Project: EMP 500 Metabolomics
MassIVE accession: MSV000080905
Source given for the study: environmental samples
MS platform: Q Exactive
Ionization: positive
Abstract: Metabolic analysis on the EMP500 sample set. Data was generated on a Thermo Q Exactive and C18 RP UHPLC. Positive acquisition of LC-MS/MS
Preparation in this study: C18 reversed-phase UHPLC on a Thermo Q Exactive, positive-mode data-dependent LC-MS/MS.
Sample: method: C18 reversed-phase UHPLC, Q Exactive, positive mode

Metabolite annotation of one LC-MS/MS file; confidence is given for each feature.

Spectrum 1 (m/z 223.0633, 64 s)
strong (>30%): 73.0286 [C3H5O2+] 87.0441 [C4H7O2+] 89.0596 [C4H9O2+] 105.0005 [C3H5O2S+] 119.0162 [C4H7O2S+] 155.9747 200.9732
medium (5-30%): 55.0184 [C3H3O+] 77.0059 [C2H5OS+] 84.9598 113.9639 131.9733 132.9586 133.0858 [C6H13O3+ loss of C2H2O2S] 141.9586 159.9685 177.9566 191.0375 [C7H11O4S+ loss of CH4O] 192.1980 199.9964 200.0768
weak (<5%): 195.1227
Call: Ion C8H15O5S+, likely [M+H]+ of C8H14O5S; structure open. Confidence 0.94.
Chance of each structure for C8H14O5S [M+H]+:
methyl 3-(3-methoxy-3-oxopropyl)sulfinylpropanoate, COC(=O)CCS(=O)CCC(=O)OC: 53%
other: 47%

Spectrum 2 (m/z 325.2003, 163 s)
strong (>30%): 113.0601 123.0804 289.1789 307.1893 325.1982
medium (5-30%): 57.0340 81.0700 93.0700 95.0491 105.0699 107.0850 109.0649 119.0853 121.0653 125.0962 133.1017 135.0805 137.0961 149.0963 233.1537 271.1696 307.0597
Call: No annotation.

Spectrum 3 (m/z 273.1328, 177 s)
strong (>30%): 69.0338 [C4H5O+]
medium (5-30%): 55.0548 [C4H7+] 83.0493 [C5H7O+] 87.0442 [C4H7O2+] 101.0597 [C5H9O2+] 119.0853 [C9H11+] 145.1016 [C11H13+] 155.0706 [C8H11O3+] 157.1013 [C12H13+] 171.1169 213.1638 255.1746
weak (<5%): 95.0856 [C7H11+] 109.0650 131.0857 133.1015 143.0857 [C11H11+] 161.0964 173.0958 [C12H13O+] 189.1277 197.1328 211.1483
Call: Composition C13H21O6+; not identified further. Confidence 0.99.
Chance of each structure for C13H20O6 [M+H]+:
CC1CCC(=O)OC(C)CC(=O)OC(C)CC(=O)O1 (in silico): 15%
CC1CC(=O)OC(CCCC2OC(=O)CC(C)O2)O1: 11%
CCC1CC(=O)OC(C)CC(=O)OC(C)CC(=O)O1: 5%
C=C(C)C(=O)OCC(CO)(CO)COC(=O)C(=C)C: 4%
other: 65%

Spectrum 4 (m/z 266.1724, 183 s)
strong (>30%): 81.0701 [C6H9+] 87.0441 [C4H7O2+] 93.0699 [C7H9+] 119.0857 [C9H11+] 137.0599 [C8H9O2+] 249.1494 266.1739 [C13H25NNaO3+ precursor]
medium (5-30%): 67.0546 [C5H7+] 73.0288 [C3H5O2+] 79.0545 [C6H7+] 81.0337 [C5H5O+] 85.0650 [C5H9O+] 89.0600 95.0857 [C7H11+] 107.0856 [C8H11+] 133.1012 [C10H13+] 149.0967 [C10H13O+] 203.1432 207.1357 [C11H20NaO2+ loss of C2H5NO] 231.1383 247.1689 248.0717
Call: Composition C13H25NNaO3+; not identified further. This ion alone may not settle the call. Confidence 0.97.

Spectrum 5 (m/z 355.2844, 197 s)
strong (>30%): 67.0546 [C5H7+] 81.0700 [C6H9+] 93.0700 [C7H9+] 95.0855 [C7H11+] 97.0650 [C6H9O+] 107.0856 [C8H11+] 109.1014 [C8H13+] 121.1013 [C9H13+] 319.2645 [C21H35O2+ loss of 2 H2O] 337.2720
medium (5-30%): 55.0548 [C4H7+] 57.0705 [C4H9+] 69.0701 [C5H9+] 89.0599 91.0543 [C7H7+] 97.1014 [C7H13+] 105.0702 [C8H9+] 119.0858 [C9H11+] 125.0963 [C8H13O+] 133.0858 135.1171 [C10H15+] 337.1073
Call: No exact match. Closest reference: FA 18:2;O ([M+H]+ 297.2424), shifted by +58.0419 (+C3H6O). That gives C21H38O4 ([M+H]+). The link is tentative.

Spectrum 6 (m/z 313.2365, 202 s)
strong (>30%): 71.0858 [C5H11+] 99.0804 [C6H11O+] 141.1273 169.1224 [C10H17O2+] 277.2158 [C18H29O2+ loss of 2 H2O] 295.2262 [C18H31O3+ loss of H2O]
medium (5-30%): 67.0546 [C5H7+] 81.0700 [C6H9+] 83.0857 [C6H11+] 93.0699 [C7H9+] 95.0855 [C7H11+] 97.1012 [C7H13+] 107.0855 [C8H11+] 109.1013 [C8H13+] 121.1010 [C9H13+] 125.0962 [C8H13O+] 127.1118 [C8H15O+] 133.1012 [C10H13+] 135.1169 [C10H15+] 151.1119 [C10H15O+] 161.1327 [C12H17+] 163.1119 [C11H15O+]
Call: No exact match. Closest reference: FA 18:2;O ([M+H]+ 297.2424), shifted by +15.9949 (+O). So [M+H]+ of C18H32O4. Likely change: an extra oxygen (hydroxylated or oxidized form). Treat the relationship as a lead only.

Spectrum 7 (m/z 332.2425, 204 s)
strong (>30%): 81.0700 [C6H9+] 95.0856 [C7H11+] 109.1012 [C8H13+] 251.2005 [C16H27O2+ loss of CH7NO3] 261.1849 [C17H25O2+ loss of H9NO3] 279.1952 [C17H27O3+ loss of 2 H2O + NH3] 297.2061 [C17H29O4+ loss of H2O + NH3]
medium (5-30%): 67.0545 [C5H7+] 83.0856 [C6H11+] 93.0698 [C7H9+] 121.1011 [C9H13+] 123.1169 [C9H15+] 133.1011 [C10H13+] 135.1170 [C10H15+] 137.0962 [C9H13O+] 139.0754 [C8H11O2+] 151.1120 [C10H15O+] 153.0911 [C9H13O2+] 167.1068 [C10H15O2+] 215.1798 [C16H23+] 233.1901 [C16H25O+ loss of CH9NO4] 313.1787
Call: Ion C17H34NO5+, likely [M+NH4]+ of C17H30O5; structure open. Class: Fatty Acyls. Confidence 0.97.

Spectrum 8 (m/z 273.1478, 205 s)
strong (>30%): 213.1274 [C15H17O+ loss of C2H4O2] 227.1069 [C15H15O2+ loss of C2H6O] 255.1379 [C17H19O2+ loss of H2O] 273.1483 [C17H21O3+ precursor]
medium (5-30%): 145.0649 [C10H9O+] 171.0804 [C12H11O+] 173.0599 [C11H9O2+] 173.0961 [C12H13O+] 175.0755 [C11H11O2+ loss of C6H10O] 185.0962 [C13H13O+ loss of C4H8O2] 199.1115 [C14H15O+ loss of C3H6O2] 211.1118 [C15H15O+ loss of C2H6O2] 213.0922 [C14H13O2+ loss of C3H8O] 227.1421 [C16H19O+ loss of CH2O2] 229.1224 [C15H17O2+ loss of C2H4O] 237.1273 [C17H17O+ loss of 2 H2O] 245.1535 [C16H21O2+ loss of CO] 256.1417
weak (<5%): 159.0808 189.0547 203.0707 209.0963 [C15H13O+ loss of C2H8O2]
Call: Composition C17H21O3+; not identified further. Confidence 1.00.

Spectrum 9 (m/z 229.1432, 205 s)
strong (>30%): 109.1012 [C8H13+] 133.1012 [C10H13+ loss of C2H8O4] 151.1118 [C10H15O+ loss of C2H6O3]
medium (5-30%): 55.0546 [C4H7+] 67.0545 [C5H7+] 69.0702 [C5H9+] 81.0700 [C6H9+] 83.0493 [C5H7O+] 83.0854 [C6H11+] 91.0544 [C7H7+] 93.0700 [C7H9+] 95.0854 [C7H11+] 105.0699 [C8H9+] 107.0855 [C8H11+] 119.0856 [C9H11+] 123.1168 [C9H15+] 134.1048 179.1065 [C11H15O2+ loss of CH6O2] 183.1382 [C11H19O2+ loss of CH2O2] 229.1406
weak (<5%): 71.0495 [C4H7O+] 211.1117
Call: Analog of 10-Methoxy-10-oxodecanoic acid (COC(=O)CCCCCCCCC(=O)O); mass difference +12.0000, +C. Ion C12H21O4+, neutral C12H20O4. The link is tentative.

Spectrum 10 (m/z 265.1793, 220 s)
strong (>30%): 81.0700 [C6H9+] 95.0855 [C7H11+] 149.0962 [C10H13O+] 151.1118 [C10H15O+] 219.1747 [C15H23O+ loss of CH2O2] 265.1799 [C16H25O3+ precursor]
medium (5-30%): 67.0546 [C5H7+] 71.0858 [C5H11+] 79.0543 [C6H7+] 93.0699 [C7H9+] 95.0492 [C6H7O+] 99.0804 [C6H11O+] 105.0700 [C8H9+] 107.0855 [C8H11+] 109.0648 [C7H9O+] 109.1012 [C8H13+] 119.0855 [C9H11+] 121.1011 [C9H13+] 123.1167 [C9H15+] 131.0856 [C10H11+] 135.0802 [C9H11O+] 247.1693 [C16H23O2+ loss of H2O]
Call: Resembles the [M+H]+ spectrum of FA 18:3;O (m/z 295.2268); the precursor differs by -C2H6. That gives C16H24O3 ([M+H]+). The link is tentative.

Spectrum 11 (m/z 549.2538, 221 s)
strong (>30%): 69.0338 [C4H5O+]
medium (5-30%): 87.0441 [C4H7O2+] 155.0703 [C8H11O3+] 173.0810 [C8H13O4+]
weak (<5%): 101.0597 [C5H9O2+] 119.0702 259.1174
Call: Best ion formula, uncertain: C25H41O13+. Confidence 0.80.

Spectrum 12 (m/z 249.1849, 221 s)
strong (>30%): 79.0544 [C6H7+] 81.0700 [C6H9+] 93.0699 [C7H9+] 95.0856 [C7H11+] 107.0855 [C8H11+] 121.1012 [C9H13+] 133.1012 [C10H13+] 135.1168 [C10H15+] 147.1168 [C11H15+] 249.1848 [C16H25O2+ precursor]
medium (5-30%): 55.0547 [C4H7+] 67.0546 [C5H7+] 69.0702 [C5H9+] 83.0857 [C6H11+] 91.0542 [C7H7+] 105.0699 [C8H9+] 109.1012 [C8H13+] 119.0856 [C9H11+] 145.1014 [C11H13+] 149.1324 [C11H17+] 171.1167 [C13H15+ loss of C3H10O2] 231.1736 [C16H23O+ loss of H2O]
Call: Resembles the [M+H-H2O]+ spectrum of FA 18:3;O (m/z 277.2162); the precursor differs by -C2H4. Ion formula C16H25O2+. The formula is firmer than the structure.

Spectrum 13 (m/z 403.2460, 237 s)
strong (>30%): 403.2463 [C22H36NaO5+ precursor]
medium (5-30%): 67.0546 [C5H7+] 81.0701 [C6H9+] 93.0698 [C7H9+] 95.0856 [C7H11+] 97.1013 [C7H13+] 107.0858 [C8H11+] 109.1013 [C8H13+] 121.1012 [C9H13+] 293.2118 [C18H29O3+] 349.3120
weak (<5%): 55.0548 [C4H7+] 57.0704 [C4H9+] 69.0703 [C5H9+] 79.0545 [C6H7+] 83.0856 [C6H11+] 115.0868 123.1168 [C9H15+] 125.0961 [C8H13O+] 133.1015 [C10H13+] 135.1171 [C10H15+] 149.0959 [C10H13O+]
Call: Best ion formula, uncertain: C22H36NaO5+. Confidence 0.86.

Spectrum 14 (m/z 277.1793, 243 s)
strong (>30%): 67.0546 [C5H7+] 79.0544 [C6H7+] 81.0701 [C6H9+] 93.0700 [C7H9+] 95.0855 [C7H11+] 107.0856 [C8H11+] 121.1012 [C9H13+] 135.1169 [C10H15+] 137.0598 [C8H9O2+] 149.1325
medium (5-30%): 69.0701 [C5H9+] 83.0856 [C6H11+] 91.0542 [C7H7+] 105.0699 [C8H9+] 109.1010 [C8H13+] 119.0853 [C9H11+] 131.0856 [C10H11+] 133.1009 [C10H13+] 147.1170 [C11H15+] 161.1329 [C12H17+] 163.1113 [C11H15O+] 277.1795 [C17H25O3+ precursor]
Call: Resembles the [M+H-H2O]+ spectrum of FA 18:4;O (m/z 275.2006); the precursor differs by +O -CH2. Ion formula C17H25O3+. Treat the relationship as a lead only.

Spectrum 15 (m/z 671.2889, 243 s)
strong (>30%): 195.0630 [C8H12NaO4+] 209.0786 [C9H14NaO4+] 213.0733 [C8H14NaO5+] 281.0992 [C12H18NaO6+] 295.1147 [C13H20NaO6+] 309.1301 [C14H22NaO6+] 381.1521 [C17H26NaO8+] 395.1677 [C18H28NaO8+] 671.2888 [C30H48NaO15+ precursor]
medium (5-30%): 223.0943 [C10H16NaO4+] 227.0900 [C9H16NaO5+] 299.1100 [C12H20NaO7+] 313.1253 [C13H22NaO7+] 367.1357 [C16H24NaO8+] 385.1472 [C16H26NaO9+] 399.1633 467.1880 [C21H32NaO10+] 471.1842 481.2037 [C22H34NaO10+] 485.1984 [C21H34NaO11+] 567.2455 [C28H39O12+]
weak (<5%): 296.1178
Call: Ion C30H48NaO15+, likely [M+Na]+ of C30H48O15; structure open. Confidence 0.97.

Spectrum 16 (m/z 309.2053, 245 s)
strong (>30%): 67.0546 [C5H7+] 71.0858 [C5H11+] 79.0544 [C6H7+] 81.0701 [C6H9+] 93.0700 [C7H9+] 95.0856 [C7H11+] 99.0805 [C6H11O+] 107.0856 [C8H11+] 109.1012 [C8H13+] 133.1012 [C10H13+] 151.1119 [C10H15O+] 277.2158 291.1959 [C18H27O3+ loss of H2O]
medium (5-30%): 69.0702 [C5H9+] 83.0857 [C6H11+] 91.0542 [C7H7+] 97.1012 [C7H13+] 105.0700 [C8H9+] 121.1012 [C9H13+] 125.0962 [C8H13O+] 135.1169 [C10H15+] 273.1846 [C18H25O2+ loss of 2 H2O]
Call: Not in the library, but it fragments like FA 18:3;O offset by +13.9793 = +O -H2. Ion C18H29O4+, neutral C18H28O4. Likely change: CH2 oxidized to a carbonyl. The formula is firmer than the structure.

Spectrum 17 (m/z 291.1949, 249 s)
strong (>30%): 95.0492 [C6H7O+]
medium (5-30%): 55.0547 [C4H7+] 67.0546 [C5H7+] 79.0544 [C6H7+] 81.0700 [C6H9+] 91.0543 [C7H7+] 93.0700 [C7H9+] 95.0856 [C7H11+] 105.0700 [C8H9+] 107.0491 [C7H7O+] 107.0857 [C8H11+] 109.0648 [C7H9O+] 119.0857 [C9H11+] 121.0649 [C8H9O+] 131.0856 [C10H11+] 135.1168 [C10H15+] 143.0857 [C11H11+] 145.1013 [C11H13+] 147.0804 [C10H11O+] 273.1848 [C18H25O2+ loss of H2O] 291.1948 [C18H27O3+ precursor]
weak (<5%): 133.1012 [C10H13+]
Call: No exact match. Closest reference: FA 18:3;O2 ([M+H-H2O]+ 293.2111), shifted by -2.0157 (-H2). Ion formula C18H27O3+. The link is tentative. May be an in-source fragment of 16.

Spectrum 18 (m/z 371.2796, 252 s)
strong (>30%): 55.0547 [C4H7+] 57.0703 [C4H9+] 69.0702 [C5H9+] 81.0700 [C6H9+] 83.0857 [C6H11+] 95.0856 [C7H11+] 97.1012 [C7H13+] 109.1013 [C8H13+] 111.1169 [C8H15+] 133.1013 [C10H13+] 147.1169 [C11H15+]
medium (5-30%): 67.0546 [C5H7+] 93.0699 [C7H9+] 107.0856 [C8H11+] 119.0856 [C9H11+] 121.1011 [C9H13+] 123.1168 [C9H15+] 161.1327 [C12H17+] 237.1115 245.2263 [C18H29+] 263.2369 [C18H31O+] 335.2582 [C21H35O3+ loss of 2 H2O]
Call: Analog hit: Neodihydroprotolichesterinic acid | CC1C(=O)OC(CCCCCCCCCC(C)(C)C)C1C(=O)O | [M+H]+ | delta +44.0262 | +C2H4O. Formula C21H38O5, [M+H]+. The link is tentative.

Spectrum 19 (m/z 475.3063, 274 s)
strong (>30%): 69.0702 [C5H9+] 83.0857 [C6H11+] 125.1326 [C9H17+] 179.1067 [C11H15O2+] 303.2312 [C20H31O2+]
medium (5-30%): 57.0703 [C4H9+] 81.0701 [C6H9+] 95.0856 [C7H11+] 109.0652 [C7H9O+] 109.1012 [C8H13+] 123.1168 [C9H15+] 125.0962 [C8H13O+] 127.0753 [C7H11O2+] 161.0962 [C11H13O+] 189.0917 [C12H13O2+] 207.1014 [C12H15O3+] 215.1436 [C15H19O+] 233.1543 [C15H21O2+] 285.2206 [C20H29O+] 304.2340 313.2156 [C21H29O2+] 447.3491
Call: Composition C28H43O6+; not identified further. Confidence 0.94.

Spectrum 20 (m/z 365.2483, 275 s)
strong (>30%): 268.1819 [C19H24O+•] 365.2484 [C25H33O2+ precursor]
medium (5-30%): 69.0703 [C5H9+] 81.0701 [C6H9+] 93.0701 [C7H9+] 95.0856 [C7H11+] 97.0648 [C6H9O+] 99.0803 [C6H11O+] 107.0858 [C8H11+] 121.1013 [C9H13+] 135.1169 [C10H15+] 223.1488 [C17H19+] 267.1742 [C19H23O+ loss of C6H10O] 348.2919 349.2742
weak (<5%): 57.0703 [C4H9+] 85.0649 [C5H9O+] 109.1013 [C8H13+] 119.0857 [C9H11+] 133.1012 [C10H13+] 171.1167 [C13H15+] 347.2578
Call: Composition C25H33O2+; not identified further. Confidence 0.97.

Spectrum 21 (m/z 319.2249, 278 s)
strong (>30%): 319.2246 [C20H31O3+ precursor]
weak (<5%): 67.0546 [C5H7+] 81.0700 [C6H9+] 91.0546 [C7H7+] 95.0855 [C7H11+] 97.0646 [C6H9O+] 107.0856 [C8H11+] 109.1010 [C8H13+] 117.0706 [C9H9+] 121.1010 [C9H13+] 123.1166 [C9H15+] 131.0853 [C10H11+] 133.1012 [C10H13+] 135.0806 [C9H11O+] 135.1173 [C10H15+] 147.1168 [C11H15+] 149.0968 [C10H13O+] 151.1117 [C10H15O+] 159.1167 [C12H15+] 301.1815 301.2160 [C20H29O2+ loss of H2O] 301.2500
Call: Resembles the [M+H-2H2O]+ spectrum of FA 18:2;O3 (m/z 293.2111); the precursor differs by +C2H2. That gives C20H31O3+. The scaffold is a hypothesis.

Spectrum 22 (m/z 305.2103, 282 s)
strong (>30%): 57.0340 [C3H5O+] 81.0701 [C6H9+] 89.0597 91.0542 [C7H7+] 93.0699 [C7H9+] 95.0855 [C7H11+] 105.0699 [C8H9+] 107.0853 [C8H11+] 109.0647 [C7H9O+] 117.0699 [C9H9+] 119.0856 [C9H11+] 121.1013 [C9H13+] 131.0856 [C10H11+] 133.1013 [C10H13+] 135.0808 [C9H11O+] 149.0961 [C10H13O+] 157.1012 [C12H13+] 159.1168 [C12H15+] 171.1168 [C13H15+] 175.1119 [C12H15O+] 183.1172 201.1277 [C14H17O+]
Call: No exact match. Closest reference: FA 20:4;O ([M+H-H2O]+ 303.2319), shifted by +1.9793 (+O -CH2). Ion formula C19H29O3+. The formula is firmer than the structure.

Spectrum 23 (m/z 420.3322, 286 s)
strong (>30%): 69.0702 [C5H9+] 81.0700 [C6H9+] 83.0857 [C6H11+] 95.0856 [C7H11+] 97.1012 [C7H13+] 109.1013 [C8H13+] 245.2263 263.2368 385.2950 [C22H41O5+ loss of H2O + NH3]
medium (5-30%): 57.0704 [C4H9+] 67.0546 [C5H7+] 71.0859 [C5H11+] 111.1169 [C8H15+] 119.0857 [C9H11+] 121.1012 [C9H13+] 123.1170 [C9H15+] 133.1012 [C10H13+] 135.1169 [C10H15+] 147.1171 [C11H15+] 161.1327 [C12H17+] 175.1483 [C13H19+] 299.2568 [C18H35O3+]
Call: Best ion formula, uncertain: C22H46NO6+. This ion alone may not settle the call. Confidence 0.68.

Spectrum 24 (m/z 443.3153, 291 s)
strong (>30%): 57.0703 [C4H9+] 69.0702 [C5H9+] 83.0857 [C6H11+] 95.0856 [C7H11+] 133.1010 [C10H13+] 425.3051 [C28H41O3+ loss of H2O]
medium (5-30%): 55.0547 [C4H7+] 59.0609 73.0287 81.0701 [C6H9+] 91.0544 93.0699 [C7H9+] 107.0859 [C8H11+] 109.1012 [C8H13+] 119.0857 [C9H11+] 121.1013 [C9H13+] 135.1173 [C10H15+] 145.1013 [C11H13+] 161.1322 [C12H17+] 173.0961 [C12H13O+] 283.1703 [C19H23O2+] 407.2948 [C28H39O2+ loss of 2 H2O]
Call: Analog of Ergosterol peroxide (CC(C)C(C)C=CC(C)C1CCC2C1(C)CCC1C23C=CC2(CC(O)CCC12C)OO3); mass difference +13.9793, +O -H2. Ion C28H43O4+, neutral C28H42O4. The scaffold is a hypothesis.

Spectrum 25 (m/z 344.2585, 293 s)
strong (>30%): 89.0599 281.1893 [C20H25O+ loss of C2H9NO] 299.2000 [C20H27O2+ loss of C2H7N]
medium (5-30%): 57.0705 [C4H9+] 67.0546 [C5H7+] 69.0702 [C5H9+] 74.0605 81.0702 [C6H9+] 83.0858 [C6H11+] 92.0707 95.0855 [C7H11+] 106.0864 107.0855 [C8H11+] 109.1012 [C8H13+] 123.1170 [C9H15+] 133.0858 133.1017 [C10H13+] 211.1127 239.1793 [C18H23+] 253.1591 327.1997 344.2627 [C22H34NO2+ precursor]
Call: Composition C22H34NO2+; not identified further. Confidence 0.96.
